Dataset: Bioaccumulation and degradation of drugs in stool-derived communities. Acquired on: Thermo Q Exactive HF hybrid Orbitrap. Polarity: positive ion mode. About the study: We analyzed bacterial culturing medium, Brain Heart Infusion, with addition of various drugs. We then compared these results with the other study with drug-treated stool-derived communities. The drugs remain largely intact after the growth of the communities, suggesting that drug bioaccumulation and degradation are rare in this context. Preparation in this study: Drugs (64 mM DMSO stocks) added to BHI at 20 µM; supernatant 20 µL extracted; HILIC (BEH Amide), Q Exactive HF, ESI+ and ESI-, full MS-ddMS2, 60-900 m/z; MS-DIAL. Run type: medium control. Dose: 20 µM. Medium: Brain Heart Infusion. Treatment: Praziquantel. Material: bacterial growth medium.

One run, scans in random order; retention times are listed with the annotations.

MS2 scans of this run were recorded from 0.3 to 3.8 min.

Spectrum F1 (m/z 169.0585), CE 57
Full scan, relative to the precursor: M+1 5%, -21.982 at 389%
strong (>30%): 70.065 [C4H8N+ (CH2NNaO3 lost)] 169.059 [precursor]
medium (5-30%): 79.055 82.065 [C5H8N+ (H2NNaO3 lost)] 100.077 [C5H10NO+ (NNaO2 lost)] 126.092 151.087 152.032 [C5H7NNaO3+ (NH3 lost)]
Likely formula C5H10N2O3 ([M+Na]+, ion C5H10N2NaO3+). Estimated probability 0.96. Retention 78 s.
Structure candidates for C5H10N2O3 [M+Na]+, most likely first: Glutamine, NC(=O)CCC(N)C(=O)O, p=0.37; 4-Ureido-butyric acid, NC(=O)NCCCC(=O)O, p=0.06; something else, p=0.57

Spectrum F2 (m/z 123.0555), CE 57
strong (>30%): 80.050 [C5H6N+ (HNCO lost)] 123.055 [precursor]
medium (5-30%): 70.058 96.045 [C5H6NO+ (HCN lost)]
weak (<5%): 53.039 [C4H5+ (C2H2N2O lost)] 115.974
Likely formula C6H6N2O ([M+H]+, ion C6H7N2O+). Estimated probability 0.93. Retention 209 s.
Structure candidates for C6H6N2O [M+H]+, most likely first: Nicotinamide, NC(=O)c1cccnc1, p=0.48; Isonicotinamide, NC(=O)c1ccncc1, p=0.20; something else, p=0.32

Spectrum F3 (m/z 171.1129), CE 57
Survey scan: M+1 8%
strong (>30%): 70.066 [C4H8N+ (C4H7NO2 lost)] 126.092 [C7H12NO+ (CH3NO lost)] 171.113 [precursor]
medium (5-30%): 72.045 [C3H6NO+ (C5H9NO lost)] 72.081 [C4H10N+ (C4H5NO2 lost)] 83.073 153.102 [C8H13N2O+ (H2O lost)]
weak (<5%): 68.050 69.058 89.071 [C3H9N2O+ (C5H6O lost)]
The ion is C8H15N2O2+. Estimated probability 1.00. Retention 125 s.

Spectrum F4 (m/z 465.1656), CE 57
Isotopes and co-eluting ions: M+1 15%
strong (>30%): 56.050 [C3H6N+] 61.011 [C2H5S+] 82.066 [C5H8N+] 84.045 [C4H6NO+] 127.087 [C6H11N2O+] 175.090 [C7H15N2OS+] 203.085 [C8H15N2O2S+] 245.077 [C9H13N2O6+] 263.088 [C9H15N2O7+]
medium (5-30%): 70.066 [C4H8N+] 88.040 [C3H6NO2+] 102.055 [C4H8NO2+] 104.053 [C4H10NS+] 134.045 [C4H8NO4+] 227.067 [C9H11N2O5+] 261.091 [C10H17N2O4S+] 332.128 [C13H22N3O5S+ (C4H7NO4 lost)] 394.130 [C14H24N3O8S+ (C3H5NO lost)]
weak (<5%): 74.024 84.081 86.097 130.068 155.082 [C7H11N2O2+] 181.061 [C8H9N2O3+] 188.074 465.161 [precursor]
Likely formula C17H28N4O9S ([M+H]+, ion C17H29N4O9S+). Estimated probability 0.96. Retention 167 s.
Structure candidates for C17H28N4O9S [M+H]+, most likely first: CSCCC(NC(=O)C(C)N)C(=O)NC(CCC(=O)O)C(=O)NC(CC(=O)O)C(=O)O (in silico), p=0.18; something else, p=0.82

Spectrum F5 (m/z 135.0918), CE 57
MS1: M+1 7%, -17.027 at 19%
strong (>30%): 135.092 [precursor]
medium (5-30%): 66.034 [C4H4N+ (C4H7N lost)] 125.071
weak (<5%): 53.039 [C4H5+ (C4H6N2 lost)] 67.055 [C5H7+ (C3H4N2 lost)] 80.050 [C5H6N+ (C3H5N lost)] 93.045 [C5H5N2+ (C3H6 lost)] 107.061 [C6H7N2+ (C2H4 lost)] 108.081 [C7H10N+ (HCN lost)] 111.056 119.060 [C7H7N2+ (CH4 lost)] 120.068 [C7H8N2+•] 133.076
The ion is C8H11N2+. Possibly formed in the source. Estimated probability 0.98. Retention 83 s.

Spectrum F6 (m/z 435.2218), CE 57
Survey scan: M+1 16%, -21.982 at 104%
strong (>30%): 435.221 [precursor]
medium (5-30%): 239.101 [C9H16N2NaO4+ (C10H16N2O2 lost)] 336.154 [C14H23N3NaO5+ (C5H9NO lost)]
weak (<5%): 104.107 [C5H14NO+] 176.835 184.064 235.946
Likely formula C19H32N4O6 ([M+Na]+, ion C19H32N4NaO6+). This ion alone may not settle the call. Estimated probability 0.93. Retention 87 s.
